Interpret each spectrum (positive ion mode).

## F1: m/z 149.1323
[51.9876]=3 / [55.0548]=4 C4H7+ loss of C7H10 / [67.0548]=3 C5H7+ loss of C6H10 / [69.0705]=8 C5H9+ loss of C6H8 / [79.0545]=6 C6H7+ loss of C5H10 / [81.0702]=29 C6H9+ loss of C5H8 / [91.0544]=6 C7H7+ loss of C4H10 / [93.0699]=64 C7H9+ loss of C4H8 / [107.0853]=59 C8H11+ loss of C3H6 / [108.0891]=4 / [121.0282]=5 / [121.0643]=27 / [121.1012]=35 C9H13+ loss of C2H4 / [131.0865]=3 / [149.1324]=100 C11H17+ precursor
Annotation: Ion formula C11H17+; adduct and structure open. Estimated probability 1.00. Retention 4.4 min.

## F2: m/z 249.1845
[51.9728]=5 / [55.0548]=6 C4H7+ loss of C12H18O2 / [58.9883]=6 / [67.0548]=25 C5H7+ loss of C11H18O2 / [75.9065]=5 / [79.0547]=11 C6H7+ loss of C10H18O2 / [81.0700]=10 C6H9+ loss of C10H16O2 / [93.0701]=33 C7H9+ loss of C9H16O2 / [95.0856]=8 C7H11+ loss of C9H14O2 / [107.0857]=31 C8H11+ loss of C8H14O2 / [119.0854]=7 C9H11+ loss of C7H14O2 / [121.1012]=95 C9H13+ loss of C7H12O2 / [133.1012]=7 C10H13+ loss of C6H12O2 / [135.1167]=21 C10H15+ loss of C6H10O2 / [137.0962]=11 C9H13O+ loss of C7H12O / [147.1165]=7 C11H15+ loss of C5H10O2 / [149.0971]=7 / [185.1332]=5 C14H17+ loss of C2H8O2 / [213.1653]=9 / [231.1743]=9 C16H23O+ loss of H2O / [249.1847]=100 C16H25O2+ precursor
Annotation: Ion formula C16H25O2+; adduct and structure open. Estimated probability 1.00. Retention 4.4 min.

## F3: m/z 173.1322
[91.0539]=3 C7H7+ loss of C6H10 / [105.0695]=2 C8H9+ loss of C5H8 / [116.9703]=2 / [117.0695]=10 C9H9+ loss of C4H8 / [122.0189]=4 / [131.0854]=40 C10H11+ loss of C3H6 / [132.0041]=3 / [132.0804]=3 / [144.0923]=2 / [145.1012]=22 C11H13+ loss of C2H4 / [149.9400]=8 / [150.0140]=9 / [158.1091]=8 C12H14+• / [173.1322]=100 C13H17+ precursor
Annotation: Ion formula C13H17+; adduct and structure open. May be an in-source fragment. Estimated probability 1.00. Retention 4.5 min.

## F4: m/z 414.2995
[76.0395]=76 C2H6NO2+ / [81.0699]=77 C6H9+ / [93.0695]=29 C7H9+ / [95.0855]=34 C7H11+ / [105.0698]=19 C8H9+ / [107.0854]=32 C8H11+ / [109.1010]=23 C8H13+ / [119.0855]=26 C9H11+ / [121.1010]=28 C9H13+ / [131.0854]=7 C10H11+ / [133.1012]=29 C10H13+ / [135.1167]=37 C10H15+ / [145.1008]=26 C11H13+ / [147.1165]=39 C11H15+ / [149.1324]=27 C11H17+ / [156.0653]=7 / [157.1018]=10 / [158.0809]=47 C7H12NO3+ / [159.1168]=25 C12H15+ / [161.1323]=57 C12H17+ / [163.1482]=16 C12H19+ / [173.1321]=19 C13H17+ / [175.1119]=7 / [175.1478]=38 C13H19+ / [177.1265]=21 C12H17O+ / [185.1321]=23 C14H17+ / [187.1479]=15 C14H19+ / [189.1635]=20 C14H21+ / [201.1631]=32 C15H21+ / [203.1433]=14 C14H19O+ / [211.1478]=13 C16H19+ / [215.1793]=36 C16H23+ loss of C10H17NO3 / [252.1589]=13 C14H22NO3+ loss of C12H18 / [321.2574]=42 C24H33+ loss of C2H7NO3 / [339.2684]=61 C24H35O+ loss of C2H5NO2 / [414.3004]=100 C26H40NO3+ precursor
Annotation: Neutral formula C26H43NO5 ([M+H-2H2O]+); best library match Glycoursodeoxycholic acid, SMILES CC(CCC(=O)NCC(=O)O)C1CCC2C3C(O)CC4CC(O)CCC4(C)C3CCC12C. Alternative with the same formula: glycodeoxycholic acid (CC(CCC(=O)NCC(=O)O)C1CCC2C3CCC4CC(O)CCC4(C)C3CC(O)C12C). Compound class: Steroids and steroid derivatives. Retention 4.5 min.

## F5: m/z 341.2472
[57.0642]=3 / [67.0548]=5 C5H7+ / [81.0701]=5 C6H9+ / [93.0695]=3 C7H9+ / [95.0855]=4 C7H11+ / [105.0703]=4 C8H9+ / [107.0853]=8 C8H11+ / [109.1011]=4 C8H13+ / [119.0855]=4 C9H11+ / [121.1012]=5 C9H13+ / [133.1018]=3 C10H13+ / [145.1012]=7 C11H13+ loss of C12H20O2 / [147.1168]=5 C11H15+ loss of C12H18O2 / [159.1170]=15 C12H15+ loss of C11H18O2 / [161.1322]=5 C12H17+ loss of C11H16O2 / [171.1169]=15 C13H15+ loss of C10H18O2 / [173.1328]=4 C13H17+ loss of C10H16O2 / [199.1483]=4 C15H19+ loss of C8H14O2 / [213.1633]=7 C16H21+ loss of C7H12O2 / [247.1708]=4 / [259.1689]=5 C17H23O2+ loss of C6H10 / [281.2256]=15 C21H29+ loss of C2H4O2 / [305.2234]=5 / [325.9735]=3 / [341.2475]=100 C23H33O2+ precursor
Annotation: Ion C23H33O2+, likely [M+H-2H2O]+ of C23H36O4; structure open. Class: Steroids and steroid derivatives. Estimated probability 0.81. Retention 4.6 min.
Chance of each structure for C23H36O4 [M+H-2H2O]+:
- CC(CC(=O)O)C1CCC2C3C=CC4CC(O)CCC4(C)C3CC(O)C12C, p=0.08
- CC(CC(=O)O)C1C=CC2C3C(O)CC4CC(O)CCC4(C)C3CCC12C (in silico), p=0.03
- something else, p=0.89

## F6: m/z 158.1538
[57.0703]=11 C4H9+ loss of C5H11NO / [102.0913]=47 C5H12NO+ loss of C4H8 / [117.9594]=2 / [131.0855]=2 / [158.1539]=100 C9H20NO+ precursor
Annotation: Ion C9H20NO+, likely [M+H]+ of C9H19NO; structure open. Estimated probability 0.98. Retention 4.6 min.

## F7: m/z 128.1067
[55.0546]=2 C4H7+ loss of C3H7NO / [55.9348]=5 / [59.9305]=1 / [69.0701]=11 C5H9+ loss of C2H5NO / [70.0654]=23 C4H8N+ loss of C3H6O / [122.0191]=1 / [128.1068]=100 C7H14NO+ precursor
Annotation: Ion formula C7H14NO+; adduct and structure open. Estimated probability 0.99. Retention 4.7 min.

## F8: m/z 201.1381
[120.1394]=3 / [131.0857]=4 C10H11+ loss of C3H6N2 / [145.1009]=17 C11H13+ loss of C2H4N2 / [159.1169]=6 C12H15+ loss of CH2N2 / [173.1313]=4 / [201.1389]=100 C13H17N2+ precursor
Annotation: Ion formula C13H17N2+; adduct and structure open. Estimated probability 0.94. Retention 4.7 min.
Chance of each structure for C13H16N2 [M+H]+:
- tetrahydrozoline, c1ccc2c(c1)CCCC2C1=NCCN1, p=0.13
- something else, p=0.87

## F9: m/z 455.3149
[81.0702]=13 C6H9+ / [93.0701]=28 C7H9+ / [95.0860]=27 C7H11+ / [97.0648]=100 C6H9O+ / [105.0700]=36 C8H9+ / [107.0857]=36 C8H11+ / [109.1011]=13 C8H13+ / [119.0853]=53 C9H11+ / [121.1014]=15 C9H13+ / [131.0855]=14 C10H11+ / [133.1016]=32 C10H13+ / [135.1171]=15 C10H15+ / [143.9697]=8 / [145.1017]=31 C11H13+ / [147.1174]=30 C11H15+ / [149.1324]=11 C11H17+ / [157.1018]=33 C12H13+ / [159.1168]=65 C12H15+ / [161.1318]=52 C12H17+ / [163.1487]=12 C12H19+ / [171.1175]=41 C13H15+ / [173.1328]=52 C13H17+ / [175.1485]=38 C13H19+ / [185.1325]=28 C14H17+ / [187.1486]=30 C14H19+ / [189.1638]=12 C14H21+ / [197.1330]=8 / [199.1483]=45 C15H19+ / [201.1638]=30 C15H21+ / [213.1636]=26 / [217.1597]=14 / [219.1751]=13 / [231.1763]=12 / [397.2737]=13 / [437.3046]=30 C29H41O3+ loss of H2O / [455.3154]=87 C29H43O4+ precursor
Annotation: Level 3: related to the [M+H-H2O]+ ion of enoxolone, CC1(C(=O)O)CCC2(C)CCC3(C)C(=CC(=O)C4C5(C)CCC(O)C(C)(C)C5CCC43C)C2C1, with +O -CH2 (+1.9793 Da). Ion formula C29H43O4+. The link is tentative. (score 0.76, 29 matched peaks). Retention 4.8 min.

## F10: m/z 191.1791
[57.0703]=12 C4H9+ loss of C10H14 / [62.9149]=5 / [69.0700]=8 C5H9+ loss of C9H14 / [69.9723]=6 / [81.0698]=9 C6H9+ loss of C8H14 / [83.0855]=9 C6H11+ loss of C8H12 / [93.0696]=13 C7H9+ loss of C7H14 / [95.0855]=50 C7H11+ loss of C7H12 / [96.9077]=6 / [105.0694]=7 C8H9+ loss of C6H14 / [107.0854]=49 C8H11+ loss of C6H12 / [109.1008]=14 C8H13+ loss of C6H10 / [121.1011]=47 C9H13+ loss of C5H10 / [131.0859]=7 / [133.0648]=21 / [135.1167]=39 C10H15+ loss of C4H8 / [148.1117]=43 / [149.1322]=12 C11H17+ loss of C3H6 / [163.1476]=10 C12H19+ loss of C2H4 / [173.1325]=31 / [181.8977]=6 / [191.1789]=100 C14H23+ precursor
Annotation: Ion formula C14H23+; adduct and structure open. Estimated probability 1.00. Retention 4.9 min.

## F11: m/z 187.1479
[88.0216]=35 / [105.0694]=6 C8H9+ loss of C6H10 / [131.0854]=12 C10H11+ loss of C4H8 / [145.1011]=85 C11H13+ loss of C3H6 / [145.9324]=5 / [159.1164]=12 C12H15+ loss of C2H4 / [171.8042]=6 / [187.1482]=100 C14H19+ precursor
Annotation: Ion formula C14H19+; adduct and structure open. Estimated probability 1.00. Retention 4.9 min.

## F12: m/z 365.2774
[100.0219]=4 / [109.0843]=3 / [126.0525]=55 C4H9NNaO2+ / [130.1229]=4 C7H16NO+ / [240.2322]=32 C15H30NO+ loss of C4H8NNaO2 / [262.2137]=44 C15H29NNaO+ loss of C4H9NO2 / [307.2713]=62 C17H36N2NaO+ loss of C2H2O2 / [308.2726]=4 / [365.2770]=100 C19H38N2NaO3+ precursor
Annotation: [M+Na]+ of C19H38N2O3: Lauramidopropyl betaine, CCCCCCCCCCCC(=O)NCCC[N+](C)(C)CC(=O)[O-], or an isomer much like it. Class: Carboxylic acids and derivatives. Estimated probability 0.94. Retention 4.9 min.
Chance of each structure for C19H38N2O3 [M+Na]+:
- Lauramidopropyl betaine, CCCCCCCCCCCC(=O)NCCC[N+](C)(C)CC(=O)[O-], p=0.94
- something else, p=0.06

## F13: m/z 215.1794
[52.9754]=1 / [61.9616]=1 / [69.0704]=2 C5H9+ loss of C11H14 / [79.0542]=1 C6H7+ loss of C10H16 / [81.0700]=6 C6H9+ loss of C10H14 / [83.0855]=2 C6H11+ loss of C10H12 / [93.0698]=7 C7H9+ loss of C9H14 / [95.0855]=7 C7H11+ loss of C9H12 / [105.0697]=8 C8H9+ loss of C8H14 / [107.0855]=12 C8H11+ loss of C8H12 / [110.9691]=1 / [117.0695]=1 C9H9+ loss of C7H14 / [119.0854]=13 C9H11+ loss of C7H12 / [121.1010]=7 C9H13+ loss of C7H10 / [131.0853]=3 C10H11+ loss of C6H12 / [133.1009]=16 C10H13+ loss of C6H10 / [135.1164]=2 C10H15+ loss of C6H8 / [137.8288]=1 / [145.1008]=13 C11H13+ loss of C5H10 / [147.1161]=3 C11H15+ loss of C5H8 / [151.9381]=6 / [157.0259]=3 / [159.1169]=16 C12H15+ loss of C4H8 / [173.1320]=6 C13H17+ loss of C3H6 / [187.1483]=2 C14H19+ loss of C2H4 / [215.1794]=100 C16H23+ precursor
Annotation: Ion formula C16H23+; adduct and structure open. Estimated probability 1.00. Retention 5.1 min.

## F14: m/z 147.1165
[55.0547]=3 C4H7+ loss of C7H8 / [64.9277]=5 / [67.0545]=7 C5H7+ loss of C6H8 / [69.0701]=5 C5H9+ loss of C6H6 / [79.0544]=6 C6H7+ loss of C5H8 / [81.0699]=7 C6H9+ loss of C5H6 / [91.0542]=29 C7H7+ loss of C4H8 / [93.0700]=4 C7H9+ loss of C4H6 / [105.0698]=57 C8H9+ loss of C3H6 / [105.9538]=4 / [106.0731]=3 / [119.0855]=44 C9H11+ loss of C2H4 / [123.9643]=27 / [124.0151]=9 / [145.1012]=3 / [147.1167]=100 C11H15+ precursor
Annotation: Ion formula C11H15+; adduct and structure open. Estimated probability 1.00. Retention 5.1 min.

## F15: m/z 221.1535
[69.0701]=5 C5H9+ loss of C9H12O2 / [79.0543]=6 C6H7+ loss of C8H14O2 / [81.0700]=18 C6H9+ loss of C8H12O2 / [85.0648]=8 C5H9O+ loss of C9H12O / [93.0699]=17 C7H9+ loss of C7H12O2 / [95.0854]=9 C7H11+ loss of C7H10O2 / [105.0698]=18 C8H9+ loss of C6H12O2 / [107.0854]=39 C8H11+ loss of C6H10O2 / [109.0646]=5 C7H9O+ loss of C7H12O / [119.0854]=18 C9H11+ loss of C5H10O2 / [121.1009]=7 C9H13+ loss of C5H8O2 / [127.0752]=7 C7H11O2+ loss of C7H10 / [133.1010]=10 C10H13+ loss of C4H8O2 / [143.0853]=8 C11H11+ loss of C3H10O2 / [145.1006]=4 C11H13+ loss of C3H8O2 / [147.0804]=5 C10H11O+ loss of C4H10O / [147.1167]=4 C11H15+ loss of C3H6O2 / [157.1012]=5 C12H13+ loss of C2H8O2 / [159.1168]=18 C12H15+ loss of C2H6O2 / [161.0965]=5 C11H13O+ loss of C3H8O / [161.1324]=100 C12H17+ loss of C2H4O2 / [162.1359]=7 / [165.0909]=9 C10H13O2+ loss of C4H8 / [175.1119]=6 C12H15O+ loss of C2H6O / [175.1479]=12 C13H19+ loss of CH2O2 / [185.1323]=19 C14H17+ loss of 2 H2O / [203.1429]=31 C14H19O+ loss of H2O / [221.1534]=47 C14H21O2+ precursor
Annotation: Ion formula C14H21O2+; adduct and structure open. Estimated probability 1.00. Retention 5.1 min.

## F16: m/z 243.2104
[67.0545]=3 C5H7+ loss of C13H20 / [69.0701]=1 C5H9+ loss of C13H18 / [79.0542]=3 C6H7+ loss of C12H20 / [81.0700]=12 C6H9+ loss of C12H18 / [91.0540]=2 C7H7+ loss of C11H20 / [93.0698]=6 C7H9+ loss of C11H18 / [95.0855]=14 C7H11+ loss of C11H16 / [105.0699]=7 C8H9+ loss of C10H18 / [107.0854]=8 C8H11+ loss of C10H16 / [109.1012]=9 C8H13+ loss of C10H14 / [119.0854]=6 C9H11+ loss of C9H16 / [121.1011]=8 C9H13+ loss of C9H14 / [123.1166]=2 C9H15+ loss of C9H12 / [131.0857]=3 C10H11+ loss of C8H16 / [133.1012]=11 C10H13+ loss of C8H14 / [135.1167]=14 C10H15+ loss of C8H12 / [145.1010]=5 C11H13+ loss of C7H14 / [147.1167]=16 C11H15+ loss of C7H12 / [149.1323]=11 C11H17+ loss of C7H10 / [159.1165]=6 C12H15+ loss of C6H12 / [161.1324]=10 C12H17+ loss of C6H10 / [163.1482]=2 C12H19+ loss of C6H8 / [169.1009]=5 / [173.1325]=7 C13H17+ loss of C5H10 / [175.1478]=1 C13H19+ loss of C5H8 / [183.1166]=2 / [187.1480]=14 C14H19+ loss of C4H8 / [188.1517]=1 / [199.1479]=1 C15H19+ loss of C3H8 / [201.1633]=5 C15H21+ loss of C3H6 / [215.1797]=2 C16H23+ loss of C2H4 / [225.1647]=3 / [243.2105]=100 C18H27+ precursor
Annotation: Ion formula C18H27+; adduct and structure open. Estimated probability 1.00. Retention 5.1 min.

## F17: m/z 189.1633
[55.0548]=1 C4H7+ loss of C10H14 / [67.0545]=3 C5H7+ loss of C9H14 / [69.0702]=1 C5H9+ loss of C9H12 / [79.0543]=5 C6H7+ loss of C8H14 / [81.0700]=16 C6H9+ loss of C8H12 / [91.0541]=5 C7H7+ loss of C7H14 / [93.0698]=13 C7H9+ loss of C7H12 / [95.0855]=28 C7H11+ loss of C7H10 / [105.0697]=8 C8H9+ loss of C6H12 / [107.0854]=24 C8H11+ loss of C6H10 / [109.1011]=8 C8H13+ loss of C6H8 / [119.0854]=11 C9H11+ loss of C5H10 / [121.1010]=5 C9H13+ loss of C5H8 / [133.1010]=26 C10H13+ loss of C4H8 / [134.1040]=2 / [143.0854]=1 / [145.1008]=3 C11H13+ loss of C3H8 / [147.1167]=13 C11H15+ loss of C3H6 / [148.1202]=1 / [161.1324]=8 C12H17+ loss of C2H4 / [171.1168]=3 / [189.1636]=100 C14H21+ precursor
Annotation: Ion formula C14H21+; adduct and structure open. Estimated probability 1.00. Retention 5.1 min.

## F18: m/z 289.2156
[55.0546]=3 C4H7+ / [56.0498]=2 / [57.0702]=2 C4H9+ / [74.0603]=6 / [81.0700]=13 C6H9+ / [88.0755]=4 / [93.0698]=12 C7H9+ loss of C12H20O2 / [95.0855]=24 C7H11+ loss of C12H18O2 / [99.0439]=7 C5H7O2+ loss of C14H22 / [105.0698]=8 C8H9+ loss of C11H20O2 / [107.0855]=16 C8H11+ loss of C11H18O2 / [109.1011]=15 C8H13+ loss of C11H16O2 / [119.0854]=9 C9H11+ loss of C10H18O2 / [121.1010]=16 C9H13+ loss of C10H16O2 / [122.0810]=3 / [133.1009]=12 C10H13+ loss of C9H16O2 / [135.1167]=8 C10H15+ loss of C9H14O2 / [145.1010]=2 C11H13+ loss of C8H16O2 / [147.1167]=22 C11H15+ loss of C8H14O2 / [149.1323]=13 C11H17+ loss of C8H12O2 / [159.1165]=5 C12H15+ loss of C7H14O2 / [161.1326]=11 C12H17+ loss of C7H12O2 / [167.1065]=3 C10H15O2+ loss of C9H14 / [171.1164]=3 C13H15+ loss of C6H14O2 / [173.1321]=3 C13H17+ loss of C6H12O2 / [175.1114]=4 C12H15O+ loss of C7H14O / [175.1481]=12 C13H19+ loss of C6H10O2 / [179.1060]=5 C11H15O2+ loss of C8H14 / [181.1218]=7 C11H17O2+ loss of C8H12 / [189.1640]=6 C14H21+ loss of C5H8O2 / [193.1220]=7 C12H17O2+ loss of C7H12 / [229.1946]=3 C17H25+ loss of C2H4O2 / [242.2476]=24 / [253.1948]=6 C19H25+ loss of 2 H2O / [271.2038]=7 / [289.2156]=100 C19H29O2+ precursor
Annotation: Ion formula C19H29O2+; adduct and structure open. Estimated probability 1.00. Retention 5.1 min.

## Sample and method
Source: Rattus
MS platform: Q Exactive
Preparation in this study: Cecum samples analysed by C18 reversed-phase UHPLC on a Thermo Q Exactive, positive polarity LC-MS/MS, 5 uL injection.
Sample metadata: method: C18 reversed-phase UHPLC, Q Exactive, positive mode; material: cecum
Data set: SEED - Rat Cecum
